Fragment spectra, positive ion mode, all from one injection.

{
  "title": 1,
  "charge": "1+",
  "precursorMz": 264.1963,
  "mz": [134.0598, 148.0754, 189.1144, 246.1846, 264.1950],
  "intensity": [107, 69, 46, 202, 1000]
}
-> C16H26NO2+; most likely C16H25NO2 as [M+H]+. No structure assigned. Observed at 1494 s.
Peak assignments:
264.1950 C16H26NO2+ (precursor)
246.1846 C16H24NO+ loss of H2O
148.0754 C9H10NO+ loss of C7H16O
134.0598 C8H8NO+ loss of C8H18O

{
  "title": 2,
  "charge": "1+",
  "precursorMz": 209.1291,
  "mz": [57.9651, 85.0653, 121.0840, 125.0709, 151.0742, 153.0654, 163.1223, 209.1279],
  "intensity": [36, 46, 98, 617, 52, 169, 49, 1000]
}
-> Ion formula C11H17N2O2+; adduct and structure open. Observed at 1494 s.
Peak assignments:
209.1279 C11H17N2O2+ (precursor)
163.1223 C10H15N2+ loss of CH2O2
153.0654 C7H9N2O2+ loss of C4H8
151.0742 C9H11O2+ loss of C2H6N2
125.0709 C6H9N2O+ loss of C5H8O
85.0653 C5H9O+ loss of C6H8N2O

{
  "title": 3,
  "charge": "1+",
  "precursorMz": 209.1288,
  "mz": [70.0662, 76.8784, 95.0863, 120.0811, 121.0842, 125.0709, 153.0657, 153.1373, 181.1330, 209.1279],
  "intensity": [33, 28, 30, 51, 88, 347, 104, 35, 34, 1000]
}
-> Ion formula C11H17N2O2+; adduct and structure open. Class: Carboxylic acids and derivatives. Observed at 1484 s.
Peak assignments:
209.1279 C11H17N2O2+ (precursor)
181.1330 C10H17N2O+ loss of CO
153.1373 C9H17N2+ loss of C2O2
153.0657 C7H9N2O2+ loss of C4H8
125.0709 C6H9N2O+ loss of C5H8O
120.0811 C8H10N+ loss of C3H7NO2
95.0863 C7H11+ loss of C4H6N2O2
70.0662 C4H8N+ loss of C7H9NO2

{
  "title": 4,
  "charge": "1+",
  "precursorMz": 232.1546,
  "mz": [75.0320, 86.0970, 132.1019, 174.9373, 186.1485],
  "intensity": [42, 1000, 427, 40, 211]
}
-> Ion formula C11H22NO4+; adduct and structure open. Class: Carboxylic acids and derivatives. Observed at 1495 s.
Peak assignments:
186.1485 C10H20NO2+ loss of CH2O2
132.1019 C6H14NO2+ loss of C5H8O2
86.0970 C5H12N+ loss of C6H10O4

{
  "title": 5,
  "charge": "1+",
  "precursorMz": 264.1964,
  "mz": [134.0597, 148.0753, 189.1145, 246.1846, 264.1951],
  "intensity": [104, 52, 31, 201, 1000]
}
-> C16H26NO2+; most likely C16H25NO2 as [M+H]+. No structure assigned. Observed at 1495 s.
Peak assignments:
264.1951 C16H26NO2+ (precursor)
246.1846 C16H24NO+ loss of H2O
148.0753 C9H10NO+ loss of C7H16O
134.0597 C8H8NO+ loss of C8H18O

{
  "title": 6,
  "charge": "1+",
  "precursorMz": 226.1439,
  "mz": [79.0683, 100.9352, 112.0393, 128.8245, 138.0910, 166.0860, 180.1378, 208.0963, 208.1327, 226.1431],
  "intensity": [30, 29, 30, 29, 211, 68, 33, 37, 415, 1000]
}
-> C12H20NO3+; most likely C12H19NO3 as [M+H]+. No structure assigned. Observed at 1487 s.
Peak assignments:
226.1431 C12H20NO3+ (precursor)
208.1327 C12H18NO2+ loss of H2O
180.1378 C11H18NO+ loss of CH2O2
166.0860 C9H12NO2+ loss of C3H8O
138.0910 C8H12NO+ loss of C4H8O2
112.0393 C5H6NO2+ loss of C7H14O

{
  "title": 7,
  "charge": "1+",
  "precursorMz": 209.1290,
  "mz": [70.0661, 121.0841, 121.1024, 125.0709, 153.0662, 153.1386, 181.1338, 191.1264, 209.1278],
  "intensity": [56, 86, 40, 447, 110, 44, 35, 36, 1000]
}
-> Ion formula C11H17N2O2+; adduct and structure open. Observed at 1493 s.
Peak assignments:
209.1278 C11H17N2O2+ (precursor)
181.1338 C10H17N2O+ loss of CO
153.1386 C9H17N2+ loss of C2O2
153.0662 C7H9N2O2+ loss of C4H8
125.0709 C6H9N2O+ loss of C5H8O
121.1024 C9H13+ loss of C2H4N2O2
70.0661 C4H8N+ loss of C7H9NO2

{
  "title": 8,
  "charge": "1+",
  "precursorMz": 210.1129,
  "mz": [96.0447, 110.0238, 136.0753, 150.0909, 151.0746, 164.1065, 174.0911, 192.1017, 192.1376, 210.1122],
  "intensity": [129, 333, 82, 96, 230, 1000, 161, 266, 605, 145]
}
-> C11H16NO3+; most likely C11H15NO3 as [M+H]+. No structure assigned. Class: Organooxygen compounds. Observed at 1492 s.
Peak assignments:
210.1122 C11H16NO3+ (precursor)
192.1017 C11H14NO2+ loss of H2O
174.0911 C11H12NO+ loss of 2 H2O
164.1065 C10H14NO+ loss of CH2O2
151.0746 C9H11O2+ loss of C2H5NO
150.0909 C9H12NO+ loss of C2H4O2
136.0753 C8H10NO+ loss of C3H6O2
110.0238 C5H4NO2+ loss of C6H12O
96.0447 C5H6NO+ loss of C6H10O2
Structure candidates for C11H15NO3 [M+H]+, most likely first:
p-Lactophenetide, CCOc1ccc(NC(=O)C(C)O)cc1: 0.41
other: 0.59

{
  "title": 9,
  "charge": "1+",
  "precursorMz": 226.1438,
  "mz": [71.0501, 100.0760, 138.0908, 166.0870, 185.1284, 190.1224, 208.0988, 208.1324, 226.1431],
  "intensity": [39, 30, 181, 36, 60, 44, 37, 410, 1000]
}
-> C12H20NO3+; most likely C12H19NO3 as [M+H]+. No structure assigned. Observed at 1486 s.
Peak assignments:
226.1431 C12H20NO3+ (precursor)
208.1324 C12H18NO2+ loss of H2O
190.1224 C12H16NO+ loss of 2 H2O
166.0870 C9H12NO2+ loss of C3H8O
138.0908 C8H12NO+ loss of C4H8O2
100.0760 C5H10NO+ loss of C7H10O2
71.0501 C4H7O+ loss of C8H13NO2

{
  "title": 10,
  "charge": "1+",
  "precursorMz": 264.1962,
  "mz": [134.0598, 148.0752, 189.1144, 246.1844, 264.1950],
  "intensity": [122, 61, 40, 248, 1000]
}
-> C16H26NO2+; most likely C16H25NO2 as [M+H]+. No structure assigned. Observed at 1486 s.
Peak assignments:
264.1950 C16H26NO2+ (precursor)
246.1844 C16H24NO+ loss of H2O
148.0752 C9H10NO+ loss of C7H16O
134.0598 C8H8NO+ loss of C8H18O

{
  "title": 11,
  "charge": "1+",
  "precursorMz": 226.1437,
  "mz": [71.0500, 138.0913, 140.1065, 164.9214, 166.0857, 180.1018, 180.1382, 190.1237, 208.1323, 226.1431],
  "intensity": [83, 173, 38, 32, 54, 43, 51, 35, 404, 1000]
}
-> C12H20NO3+; most likely C12H19NO3 as [M+H]+. No structure assigned. Observed at 1489 s.
Peak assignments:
226.1431 C12H20NO3+ (precursor)
208.1323 C12H18NO2+ loss of H2O
190.1237 C12H16NO+ loss of 2 H2O
180.1382 C11H18NO+ loss of CH2O2
180.1018 C10H14NO2+ loss of C2H6O
166.0857 C9H12NO2+ loss of C3H8O
140.1065 C8H14NO+ loss of C4H6O2
138.0913 C8H12NO+ loss of C4H8O2
71.0500 C4H7O+ loss of C8H13NO2

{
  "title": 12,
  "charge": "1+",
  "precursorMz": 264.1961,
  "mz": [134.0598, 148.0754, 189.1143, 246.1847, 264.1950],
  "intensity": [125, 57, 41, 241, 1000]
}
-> C16H26NO2+; most likely C16H25NO2 as [M+H]+. No structure assigned. Observed at 1493 s.
Peak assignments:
264.1950 C16H26NO2+ (precursor)
246.1847 C16H24NO+ loss of H2O
148.0754 C9H10NO+ loss of C7H16O
134.0598 C8H8NO+ loss of C8H18O

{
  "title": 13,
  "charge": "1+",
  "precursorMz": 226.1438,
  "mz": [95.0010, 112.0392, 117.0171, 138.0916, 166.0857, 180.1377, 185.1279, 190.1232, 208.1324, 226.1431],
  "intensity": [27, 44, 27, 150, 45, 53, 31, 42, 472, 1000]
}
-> C12H20NO3+; most likely C12H19NO3 as [M+H]+. No structure assigned. Observed at 1490 s.
Peak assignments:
226.1431 C12H20NO3+ (precursor)
208.1324 C12H18NO2+ loss of H2O
190.1232 C12H16NO+ loss of 2 H2O
180.1377 C11H18NO+ loss of CH2O2
166.0857 C9H12NO2+ loss of C3H8O
138.0916 C8H12NO+ loss of C4H8O2
112.0392 C5H6NO2+ loss of C7H14O

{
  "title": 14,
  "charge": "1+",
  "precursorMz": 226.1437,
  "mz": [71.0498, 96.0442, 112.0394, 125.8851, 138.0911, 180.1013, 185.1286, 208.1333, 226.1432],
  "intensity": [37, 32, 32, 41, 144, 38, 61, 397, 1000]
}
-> C12H20NO3+; most likely C12H19NO3 as [M+H]+. No structure assigned. Observed at 1485 s.
Peak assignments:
226.1432 C12H20NO3+ (precursor)
208.1333 C12H18NO2+ loss of H2O
180.1013 C10H14NO2+ loss of C2H6O
138.0911 C8H12NO+ loss of C4H8O2
112.0394 C5H6NO2+ loss of C7H14O
96.0442 C5H6NO+ loss of C7H14O2
71.0498 C4H7O+ loss of C8H13NO2

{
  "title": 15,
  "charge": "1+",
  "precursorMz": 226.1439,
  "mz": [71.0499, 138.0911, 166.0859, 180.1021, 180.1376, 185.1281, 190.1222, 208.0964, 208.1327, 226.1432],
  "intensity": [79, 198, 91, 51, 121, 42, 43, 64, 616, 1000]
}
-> C12H20NO3+; most likely C12H19NO3 as [M+H]+. No structure assigned. Observed at 1496 s.
Peak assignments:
226.1432 C12H20NO3+ (precursor)
208.1327 C12H18NO2+ loss of H2O
190.1222 C12H16NO+ loss of 2 H2O
180.1376 C11H18NO+ loss of CH2O2
180.1021 C10H14NO2+ loss of C2H6O
166.0859 C9H12NO2+ loss of C3H8O
138.0911 C8H12NO+ loss of C4H8O2
71.0499 C4H7O+ loss of C8H13NO2

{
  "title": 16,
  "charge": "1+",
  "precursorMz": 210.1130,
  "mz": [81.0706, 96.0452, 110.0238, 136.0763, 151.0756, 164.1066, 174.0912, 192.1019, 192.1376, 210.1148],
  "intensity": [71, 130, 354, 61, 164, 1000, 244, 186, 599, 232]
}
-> C11H16NO3+; most likely C11H15NO3 as [M+H]+. No structure assigned. Observed at 1485 s.
Peak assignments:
192.1019 C11H14NO2+ loss of H2O
174.0912 C11H12NO+ loss of 2 H2O
164.1066 C10H14NO+ loss of CH2O2
151.0756 C9H11O2+ loss of C2H5NO
136.0763 C8H10NO+ loss of C3H6O2
110.0238 C5H4NO2+ loss of C6H12O
96.0452 C5H6NO+ loss of C6H10O2
81.0706 C6H9+ loss of C5H7NO3

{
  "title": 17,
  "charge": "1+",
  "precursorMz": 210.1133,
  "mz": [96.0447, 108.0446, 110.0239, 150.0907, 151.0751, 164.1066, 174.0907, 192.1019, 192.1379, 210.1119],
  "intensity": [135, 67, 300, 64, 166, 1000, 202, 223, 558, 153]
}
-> C11H16NO3+; most likely C11H15NO3 as [M+H]+. No structure assigned. Class: Organooxygen compounds. Observed at 1486 s.
Peak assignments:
210.1119 C11H16NO3+ (precursor)
192.1019 C11H14NO2+ loss of H2O
174.0907 C11H12NO+ loss of 2 H2O
164.1066 C10H14NO+ loss of CH2O2
151.0751 C9H11O2+ loss of C2H5NO
150.0907 C9H12NO+ loss of C2H4O2
110.0239 C5H4NO2+ loss of C6H12O
108.0446 C6H6NO+ loss of C5H10O2
96.0447 C5H6NO+ loss of C6H10O2
Structure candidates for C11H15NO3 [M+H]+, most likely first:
p-Lactophenetide, CCOc1ccc(NC(=O)C(C)O)cc1: 0.13
3-[cyclohexyl(hydroxy)methylidene]pyrrolidine-2,4-dione, O=C1CNC(=O)C1=C(O)C1CCCCC1: 0.03
other: 0.84

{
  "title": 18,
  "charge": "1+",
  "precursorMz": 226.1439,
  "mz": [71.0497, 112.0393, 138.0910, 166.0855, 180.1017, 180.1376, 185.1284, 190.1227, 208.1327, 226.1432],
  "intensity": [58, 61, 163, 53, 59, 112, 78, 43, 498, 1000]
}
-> C12H20NO3+; most likely C12H19NO3 as [M+H]+. No structure assigned. Observed at 1491 s.
Peak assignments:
226.1432 C12H20NO3+ (precursor)
208.1327 C12H18NO2+ loss of H2O
190.1227 C12H16NO+ loss of 2 H2O
180.1376 C11H18NO+ loss of CH2O2
180.1017 C10H14NO2+ loss of C2H6O
166.0855 C9H12NO2+ loss of C3H8O
138.0910 C8H12NO+ loss of C4H8O2
112.0393 C5H6NO2+ loss of C7H14O
71.0497 C4H7O+ loss of C8H13NO2

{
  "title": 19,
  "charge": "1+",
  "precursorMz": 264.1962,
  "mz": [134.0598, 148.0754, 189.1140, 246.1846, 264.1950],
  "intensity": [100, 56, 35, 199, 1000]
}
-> C16H26NO2+; most likely C16H25NO2 as [M+H]+. No structure assigned. Observed at 1483 s.
Peak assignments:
264.1950 C16H26NO2+ (precursor)
246.1846 C16H24NO+ loss of H2O
148.0754 C9H10NO+ loss of C7H16O
134.0598 C8H8NO+ loss of C8H18O

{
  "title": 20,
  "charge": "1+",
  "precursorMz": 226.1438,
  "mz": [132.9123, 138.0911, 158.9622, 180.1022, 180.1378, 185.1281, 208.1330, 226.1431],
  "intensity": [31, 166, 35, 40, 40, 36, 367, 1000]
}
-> C12H20NO3+; most likely C12H19NO3 as [M+H]+. No structure assigned. Observed at 1483 s.
Peak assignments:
226.1431 C12H20NO3+ (precursor)
208.1330 C12H18NO2+ loss of H2O
180.1378 C11H18NO+ loss of CH2O2
180.1022 C10H14NO2+ loss of C2H6O
138.0911 C8H12NO+ loss of C4H8O2

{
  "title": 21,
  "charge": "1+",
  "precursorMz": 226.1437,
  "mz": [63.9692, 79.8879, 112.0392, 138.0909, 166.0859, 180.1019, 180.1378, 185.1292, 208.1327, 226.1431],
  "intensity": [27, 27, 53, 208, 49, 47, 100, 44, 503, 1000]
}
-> C12H20NO3+; most likely C12H19NO3 as [M+H]+. No structure assigned. Observed at 1493 s.
Peak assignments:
226.1431 C12H20NO3+ (precursor)
208.1327 C12H18NO2+ loss of H2O
180.1378 C11H18NO+ loss of CH2O2
180.1019 C10H14NO2+ loss of C2H6O
166.0859 C9H12NO2+ loss of C3H8O
138.0909 C8H12NO+ loss of C4H8O2
112.0392 C5H6NO2+ loss of C7H14O

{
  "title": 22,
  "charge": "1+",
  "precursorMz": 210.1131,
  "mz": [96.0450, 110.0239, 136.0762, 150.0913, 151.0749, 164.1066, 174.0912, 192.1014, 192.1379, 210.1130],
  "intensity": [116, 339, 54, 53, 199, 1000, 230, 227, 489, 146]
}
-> C11H16NO3+; most likely C11H15NO3 as [M+H]+. No structure assigned. Class: Organooxygen compounds. Observed at 1490 s.
Peak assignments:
210.1130 C11H16NO3+ (precursor)
192.1014 C11H14NO2+ loss of H2O
174.0912 C11H12NO+ loss of 2 H2O
164.1066 C10H14NO+ loss of CH2O2
151.0749 C9H11O2+ loss of C2H5NO
150.0913 C9H12NO+ loss of C2H4O2
136.0762 C8H10NO+ loss of C3H6O2
110.0239 C5H4NO2+ loss of C6H12O
96.0450 C5H6NO+ loss of C6H10O2
Structure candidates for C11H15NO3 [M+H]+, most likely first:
p-Lactophenetide, CCOc1ccc(NC(=O)C(C)O)cc1: 0.41
other: 0.59

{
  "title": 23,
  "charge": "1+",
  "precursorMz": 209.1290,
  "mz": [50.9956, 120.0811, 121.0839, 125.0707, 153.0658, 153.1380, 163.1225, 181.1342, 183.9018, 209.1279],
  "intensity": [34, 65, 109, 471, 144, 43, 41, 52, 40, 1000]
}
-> Ion formula C11H17N2O2+; adduct and structure open. Observed at 1491 s.
Peak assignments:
209.1279 C11H17N2O2+ (precursor)
181.1342 C10H17N2O+ loss of CO
163.1225 C10H15N2+ loss of CH2O2
153.1380 C9H17N2+ loss of C2O2
153.0658 C7H9N2O2+ loss of C4H8
125.0707 C6H9N2O+ loss of C5H8O
120.0811 C8H10N+ loss of C3H7NO2

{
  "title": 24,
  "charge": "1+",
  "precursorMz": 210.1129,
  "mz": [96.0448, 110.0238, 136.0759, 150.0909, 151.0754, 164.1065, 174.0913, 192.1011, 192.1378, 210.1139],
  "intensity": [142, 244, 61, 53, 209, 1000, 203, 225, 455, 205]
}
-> C11H16NO3+; most likely C11H15NO3 as [M+H]+. No structure assigned. Observed at 1487 s.
Peak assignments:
210.1139 C11H16NO3+ (precursor)
192.1011 C11H14NO2+ loss of H2O
174.0913 C11H12NO+ loss of 2 H2O
164.1065 C10H14NO+ loss of CH2O2
151.0754 C9H11O2+ loss of C2H5NO
150.0909 C9H12NO+ loss of C2H4O2
136.0759 C8H10NO+ loss of C3H6O2
110.0238 C5H4NO2+ loss of C6H12O
96.0448 C5H6NO+ loss of C6H10O2

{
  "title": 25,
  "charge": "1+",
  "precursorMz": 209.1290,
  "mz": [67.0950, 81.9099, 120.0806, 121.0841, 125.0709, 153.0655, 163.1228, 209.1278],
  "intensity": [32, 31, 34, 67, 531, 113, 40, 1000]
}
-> Ion formula C11H17N2O2+; adduct and structure open. Observed at 1489 s.
Peak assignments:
209.1278 C11H17N2O2+ (precursor)
163.1228 C10H15N2+ loss of CH2O2
153.0655 C7H9N2O2+ loss of C4H8
125.0709 C6H9N2O+ loss of C5H8O
120.0806 C8H10N+ loss of C3H7NO2

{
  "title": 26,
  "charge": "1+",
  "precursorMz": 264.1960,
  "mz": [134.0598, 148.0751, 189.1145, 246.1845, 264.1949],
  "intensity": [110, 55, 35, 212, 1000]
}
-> C16H26NO2+; most likely C16H25NO2 as [M+H]+. No structure assigned. Observed at 1489 s.
Peak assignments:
264.1949 C16H26NO2+ (precursor)
246.1845 C16H24NO+ loss of H2O
148.0751 C9H10NO+ loss of C7H16O
134.0598 C8H8NO+ loss of C8H18O

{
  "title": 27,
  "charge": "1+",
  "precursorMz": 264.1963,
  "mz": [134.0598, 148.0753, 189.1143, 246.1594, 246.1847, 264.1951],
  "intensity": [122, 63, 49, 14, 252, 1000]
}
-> C16H26NO2+; most likely C16H25NO2 as [M+H]+. No structure assigned. Observed at 1491 s.
Peak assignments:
264.1951 C16H26NO2+ (precursor)
246.1847 C16H24NO+ loss of H2O
148.0753 C9H10NO+ loss of C7H16O
134.0598 C8H8NO+ loss of C8H18O

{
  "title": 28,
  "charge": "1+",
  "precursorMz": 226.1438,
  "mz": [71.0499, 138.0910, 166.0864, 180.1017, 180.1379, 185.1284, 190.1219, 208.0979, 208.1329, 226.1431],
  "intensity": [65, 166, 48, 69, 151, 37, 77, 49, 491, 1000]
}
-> C12H20NO3+; most likely C12H19NO3 as [M+H]+. No structure assigned. Observed at 1494 s.
Peak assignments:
226.1431 C12H20NO3+ (precursor)
208.1329 C12H18NO2+ loss of H2O
190.1219 C12H16NO+ loss of 2 H2O
180.1379 C11H18NO+ loss of CH2O2
180.1017 C10H14NO2+ loss of C2H6O
166.0864 C9H12NO2+ loss of C3H8O
138.0910 C8H12NO+ loss of C4H8O2
71.0499 C4H7O+ loss of C8H13NO2

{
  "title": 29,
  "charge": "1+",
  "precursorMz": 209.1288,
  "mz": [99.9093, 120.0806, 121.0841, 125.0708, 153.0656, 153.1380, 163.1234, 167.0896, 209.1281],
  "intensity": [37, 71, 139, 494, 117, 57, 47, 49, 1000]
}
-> Ion formula C11H17N2O2+; adduct and structure open. Observed at 1492 s.
Peak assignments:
209.1281 C11H17N2O2+ (precursor)
163.1234 C10H15N2+ loss of CH2O2
153.1380 C9H17N2+ loss of C2O2
153.0656 C7H9N2O2+ loss of C4H8
125.0708 C6H9N2O+ loss of C5H8O
120.0806 C8H10N+ loss of C3H7NO2

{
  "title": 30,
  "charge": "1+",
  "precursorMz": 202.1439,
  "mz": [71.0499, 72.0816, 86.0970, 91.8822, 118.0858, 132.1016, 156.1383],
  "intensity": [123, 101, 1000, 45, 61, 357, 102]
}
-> C10H20NO3+; most likely C10H19NO3 as [M+H]+. No structure assigned. Class: Carboxylic acids and derivatives. Observed at 1483 s.
Peak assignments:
156.1383 C9H18NO+ loss of CH2O2
132.1016 C6H14NO2+ loss of C4H6O
118.0858 C5H12NO2+ loss of C5H8O
86.0970 C5H12N+ loss of C5H8O3
72.0816 C4H10N+ loss of C6H10O3
71.0499 C4H7O+ loss of C6H13NO2

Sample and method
Organism: Streptomyces coelicolor
MS platform: Diones UltiMate 3000
Preparation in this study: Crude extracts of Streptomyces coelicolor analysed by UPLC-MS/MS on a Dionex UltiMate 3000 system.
Title: Streptomyces data August 2019
Accession: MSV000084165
